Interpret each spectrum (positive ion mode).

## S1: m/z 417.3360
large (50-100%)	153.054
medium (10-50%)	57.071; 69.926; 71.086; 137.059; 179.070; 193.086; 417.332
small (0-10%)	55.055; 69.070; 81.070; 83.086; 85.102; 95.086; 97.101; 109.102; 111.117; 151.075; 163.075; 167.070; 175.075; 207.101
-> The ion is C27H45O3+. May be an in-source fragment. Confidence 1.00. It comes off at 588 s.
Fragment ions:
  57.071 C4H9+
  69.070 C5H9+
  71.086 C5H11+
  81.070 C6H9+
  85.102 C6H13+
  95.086 C7H11+
  137.059 C8H9O2+
  151.075 C9H11O2+
  153.054 C8H9O3+
  163.075 C10H11O2+
  167.070 C9H11O3+
  175.075 C11H11O2+
  179.070 C10H11O3+
  193.086 C11H13O3+
  417.332 C27H45O3+ precursor

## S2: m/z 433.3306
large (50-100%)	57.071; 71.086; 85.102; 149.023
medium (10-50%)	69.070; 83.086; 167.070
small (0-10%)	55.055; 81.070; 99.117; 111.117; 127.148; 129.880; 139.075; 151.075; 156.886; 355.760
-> The ion is C27H45O4+. Class: Benzene and substituted derivatives. Confidence 1.00. It comes off at 577 s.
Fragment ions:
  55.055 C4H7+
  57.071 C4H9+
  69.070 C5H9+
  71.086 C5H11+
  81.070 C6H9+
  83.086 C6H11+
  85.102 C6H13+
  149.023 C8H5O3+
  151.075 C9H11O2+
  167.070 C9H11O3+

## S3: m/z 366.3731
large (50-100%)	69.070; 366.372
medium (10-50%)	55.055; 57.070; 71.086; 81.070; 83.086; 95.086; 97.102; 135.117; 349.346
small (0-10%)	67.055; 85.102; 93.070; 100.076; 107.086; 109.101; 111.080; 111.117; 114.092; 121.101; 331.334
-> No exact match. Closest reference: FA 18:1 amide ([M+H]+ 282.2791), shifted by +84.0939 (+C6H12). Likely C24H47NO, observed as [M+H]+. Most simply C6H12 more (longer chain), position undetermined. The link is tentative. It comes off at 584 s.
Fragment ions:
  55.055 C4H7+
  57.070 C4H9+
  67.055 C5H7+
  69.070 C5H9+
  71.086 C5H11+
  81.070 C6H9+
  83.086 C6H11+
  85.102 C6H13+
  93.070 C7H9+
  95.086 C7H11+
  97.102 C7H13+
  100.076 C5H10NO+
  107.086 C8H11+
  109.101 C8H13+
  111.080 C7H11O+
  111.117 C8H15+
  114.092 C6H12NO+
  121.101 C9H13+
  135.117 C10H15+
  349.346 C24H45O+
  366.372 C24H48NO+ precursor

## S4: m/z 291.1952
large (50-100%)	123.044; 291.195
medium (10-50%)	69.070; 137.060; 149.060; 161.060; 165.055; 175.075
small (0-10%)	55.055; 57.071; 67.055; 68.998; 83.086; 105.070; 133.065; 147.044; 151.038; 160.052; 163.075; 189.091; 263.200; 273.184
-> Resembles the [M+H-H2O]+ spectrum of 1-(3,5-dihydroxyphenyl)-12-hydroxytridecan-2-one (CC(O)CCCCCCCCCC(=O)Cc1cc(O)cc(O)c1, m/z 305.2111); the precursor differs by -CH2. That gives C18H27O3+. Treat the relationship as a lead only. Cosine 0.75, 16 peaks. It comes off at 533 s.
Fragment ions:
  55.055 C4H7+
  57.071 C4H9+
  67.055 C5H7+
  69.070 C5H9+
  83.086 C6H11+
  123.044 C7H7O2+
  147.044 C9H7O2+
  149.060 C9H9O2+
  161.060 C10H9O2+
  163.075 C10H11O2+
  165.055 C9H9O3+
  175.075 C11H11O2+
  189.091 C12H13O2+
  291.195 C18H27O3+ precursor

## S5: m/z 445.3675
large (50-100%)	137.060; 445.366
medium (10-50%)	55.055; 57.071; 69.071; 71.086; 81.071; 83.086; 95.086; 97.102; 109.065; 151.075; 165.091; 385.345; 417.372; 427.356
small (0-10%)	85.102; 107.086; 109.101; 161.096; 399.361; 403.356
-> The ion is C29H49O3+. Class: Prenol lipids. Confidence 0.96. It comes off at 569 s.
Fragment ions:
  55.055 C4H7+
  57.071 C4H9+
  69.071 C5H9+
  71.086 C5H11+
  81.071 C6H9+
  83.086 C6H11+
  85.102 C6H13+
  95.086 C7H11+
  97.102 C7H13+
  107.086 C8H11+
  109.065 C7H9O+
  109.101 C8H13+
  137.060 C8H9O2+
  151.075 C9H11O2+
  161.096 C11H13O+
  165.091 C10H13O2+
  399.361 C28H47O+
  403.356 C27H47O2+
  417.372 C28H49O2+
  427.356 C29H47O2+
  445.366 C29H49O3+ precursor

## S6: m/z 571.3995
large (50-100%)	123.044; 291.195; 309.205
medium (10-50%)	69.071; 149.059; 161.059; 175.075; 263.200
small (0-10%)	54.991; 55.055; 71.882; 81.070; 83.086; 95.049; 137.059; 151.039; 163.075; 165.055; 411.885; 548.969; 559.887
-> The ion is C35H55O6+. Class: Benzene and substituted derivatives. Confidence 1.00. It comes off at 531 s.
Fragment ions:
  55.055 C4H7+
  69.071 C5H9+
  123.044 C7H7O2+
  149.059 C9H9O2+
  161.059 C10H9O2+
  163.075 C10H11O2+
  175.075 C11H11O2+
  263.200 C17H27O2+
  291.195 C18H27O3+

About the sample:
Instrument: Q Exactive Plus
Study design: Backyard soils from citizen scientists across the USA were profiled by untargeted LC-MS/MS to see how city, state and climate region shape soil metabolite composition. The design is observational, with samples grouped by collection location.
Sample: extract: methanol/dichloromethane/ethyl acetate/acetonitrile 1:1:1:1; state: OK; setting: city: McLoud; method: C18 reverse phase, positive mode, Q Exactive Plus; material: backyard soil
Data set: Universtiy of Oklahoma USA soils 2019
Repository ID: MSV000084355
